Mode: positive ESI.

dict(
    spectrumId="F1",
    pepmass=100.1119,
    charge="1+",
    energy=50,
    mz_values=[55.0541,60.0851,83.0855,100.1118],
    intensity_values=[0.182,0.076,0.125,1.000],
    label=["C4H7+ (C2H7N lost)","","C6H11+ (NH3 lost)","C6H14N+ (precursor)"]
)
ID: The ion is C6H14N+. Eluted at 863 s.

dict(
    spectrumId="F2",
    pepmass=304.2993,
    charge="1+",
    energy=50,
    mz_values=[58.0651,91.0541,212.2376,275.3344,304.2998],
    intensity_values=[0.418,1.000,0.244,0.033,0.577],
    label=["C3H8N+","C7H7+","C14H30N+ (C7H8 lost)","","C21H38N+ (precursor)"]
)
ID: [M]+ of C21H38N: Benzododecinium, CCCCCCCCCCCC[N+](C)(C)Cc1ccccc1, or an isomer much like it. Likely class: Benzene and substituted derivatives. Eluted at 864 s.
Candidates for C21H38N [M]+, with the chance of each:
Benzododecinium, CCCCCCCCCCCC[N+](C)(C)Cc1ccccc1 0.97
none of these 0.03

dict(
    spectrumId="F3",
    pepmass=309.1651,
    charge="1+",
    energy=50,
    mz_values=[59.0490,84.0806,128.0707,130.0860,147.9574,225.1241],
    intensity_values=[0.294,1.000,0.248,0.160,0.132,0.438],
    label=["C3H7O+","C5H10N+","C6H10NO2+ (C6H15NO5 lost)","C6H12NO2+ (C6H13NO5 lost)","",""]
)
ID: The ion is C12H25N2O7+. Eluted at 860 s.
Candidates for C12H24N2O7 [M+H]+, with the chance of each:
fructosyl-lysine, NC(CCCCNCC(=O)C(O)C(O)C(O)CO)C(=O)O 0.30
none of these 0.70

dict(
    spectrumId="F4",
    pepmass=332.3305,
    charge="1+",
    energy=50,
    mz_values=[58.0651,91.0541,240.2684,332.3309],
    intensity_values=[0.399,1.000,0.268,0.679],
    label=["C3H8N+","C7H7+","C16H34N+ (C7H8 lost)","C23H42N+ (precursor)"]
)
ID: The ion is C23H42N+. Likely class: Benzene and substituted derivatives. Eluted at 862 s.

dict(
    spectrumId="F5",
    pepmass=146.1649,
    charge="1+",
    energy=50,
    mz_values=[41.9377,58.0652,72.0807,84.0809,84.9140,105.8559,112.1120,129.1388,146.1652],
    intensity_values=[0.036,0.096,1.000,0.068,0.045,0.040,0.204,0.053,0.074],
    label=["","C3H8N+ (C4H12N2 lost)","C4H10N+ (*CCCCN)","","","","","C7H17N2+ (NH3 lost)","C7H20N3+ (precursor)"]
)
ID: [M+H]+, C7H19N3, C(CCN)CNCCCN, spermidine [level 2]. Compound class: Organonitrogen compounds. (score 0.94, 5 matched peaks). Eluted at 864 s.

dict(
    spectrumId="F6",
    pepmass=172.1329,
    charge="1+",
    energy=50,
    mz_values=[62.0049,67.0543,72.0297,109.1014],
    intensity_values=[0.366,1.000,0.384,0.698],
    label=["","C5H7+ (C4H11NO2 lost)","","C8H13+ (CH5NO2 lost)"]
)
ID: The ion is C9H18NO2+. Eluted at 860 s.

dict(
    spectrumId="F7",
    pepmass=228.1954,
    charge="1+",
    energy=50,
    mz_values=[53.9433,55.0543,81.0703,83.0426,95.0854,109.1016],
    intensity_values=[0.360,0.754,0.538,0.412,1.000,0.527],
    label=["","C4H7+ (C9H19NO2 lost)","C6H9+ (C7H17NO2 lost)","","C7H11+ (C6H15NO2 lost)","C8H13+ (C5H13NO2 lost)"]
)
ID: The ion is C13H26NO2+. Eluted at 861 s.

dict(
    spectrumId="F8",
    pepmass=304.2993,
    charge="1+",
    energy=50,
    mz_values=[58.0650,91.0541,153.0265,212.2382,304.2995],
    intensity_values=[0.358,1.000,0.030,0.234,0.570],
    label=["C3H8N+","C7H7+","","","C21H38N+ (precursor)"]
)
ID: [M]+ of C21H38N: Benzododecinium, CCCCCCCCCCCC[N+](C)(C)Cc1ccccc1, or an isomer much like it. Likely class: Benzene and substituted derivatives. Eluted at 860 s.
Candidates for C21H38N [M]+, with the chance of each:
Benzododecinium, CCCCCCCCCCCC[N+](C)(C)Cc1ccccc1 0.97
none of these 0.03

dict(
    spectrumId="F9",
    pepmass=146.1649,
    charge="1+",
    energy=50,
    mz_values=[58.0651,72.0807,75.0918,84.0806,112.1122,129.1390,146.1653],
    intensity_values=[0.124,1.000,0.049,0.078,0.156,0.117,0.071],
    label=["C3H8N+ (C4H12N2 lost)","C4H10N+ (*CCCCN)","C3H11N2+ (C4H9N lost)","","","C7H17N2+ (NH3 lost)","C7H20N3+ (precursor)"]
)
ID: Neutral formula C7H19N3 ([M+H]+); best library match spermidine, SMILES C(CCCN)NCCCN. (Organic nitrogen compounds / Organonitrogen compounds). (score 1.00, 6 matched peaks). Eluted at 860 s.

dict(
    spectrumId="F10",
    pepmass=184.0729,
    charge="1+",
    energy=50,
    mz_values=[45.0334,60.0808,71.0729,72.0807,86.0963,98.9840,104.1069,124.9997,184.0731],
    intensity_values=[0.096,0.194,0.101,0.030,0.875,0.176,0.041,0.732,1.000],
    label=["C2H5O+ (C3H10NO3P lost)","C3H10N+ (C2H5O4P lost)","","","C5H12N+ (H3PO4 lost)","H4O4P+ (C5H11N lost)","C5H14NO+ (HPO3 lost)","C2H6O4P+ (C3H9N lost)","C5H15NO4P+ (precursor)"]
)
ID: The ion is C5H15NO4P+. Eluted at 864 s.

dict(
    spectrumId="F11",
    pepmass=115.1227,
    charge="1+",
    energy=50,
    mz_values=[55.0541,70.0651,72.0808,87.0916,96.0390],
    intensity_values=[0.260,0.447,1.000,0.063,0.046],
    label=["C4H7+ (C2H8N2 lost)","C4H8N+ (C2H7N lost)","C4H10N+ (C2H5N lost)","C4H11N2+ (C2H4 lost)",""]
)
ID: Likely formula C6H14N2 ([M+H]+, ion C6H15N2+). Eluted at 861 s.
Candidates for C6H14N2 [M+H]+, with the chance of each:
2,4,5-trimethylimidazolidine, CC1NC(C)C(C)N1 0.05
2-methyl-1,3-diazepane, CC1NCCCCN1 0.04
N'-ethenylbutane-1,4-diamine, C=CNCCCCN 0.04
2-(aziridin-1-yl)-2-methylpropan-1-amine, CC(C)(CN)N1CC1 0.03
none of these 0.84

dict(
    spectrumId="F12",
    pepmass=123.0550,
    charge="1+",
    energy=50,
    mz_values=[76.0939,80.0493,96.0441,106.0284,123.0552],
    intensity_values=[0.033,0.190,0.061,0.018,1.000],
    label=["","C5H6N+ (HNCO lost)","C5H6NO+ (HCN lost)","C6H4NO+ (NH3 lost)","C6H7N2O+ (precursor)"]
)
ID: [M+H]+ of C6H6N2O: Nicotinamide, NC(=O)c1cccnc1. Likely class: Pyridines and derivatives. Eluted at 860 s.
Candidates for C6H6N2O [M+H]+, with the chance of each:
Nicotinamide, NC(=O)c1cccnc1 0.91
none of these 0.09

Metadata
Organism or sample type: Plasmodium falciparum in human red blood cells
Instrument: Thermo Orbitrap Exploris 240
Sample: time: 12 h; treatment: vehicle (DMSO); strain: PfD7-GFP; health: infected; material: red blood cells; chromatography: HILIC; Atlantis Premier BEH Z-HILIC (100 x 2.1mm, 1.7um)
Title: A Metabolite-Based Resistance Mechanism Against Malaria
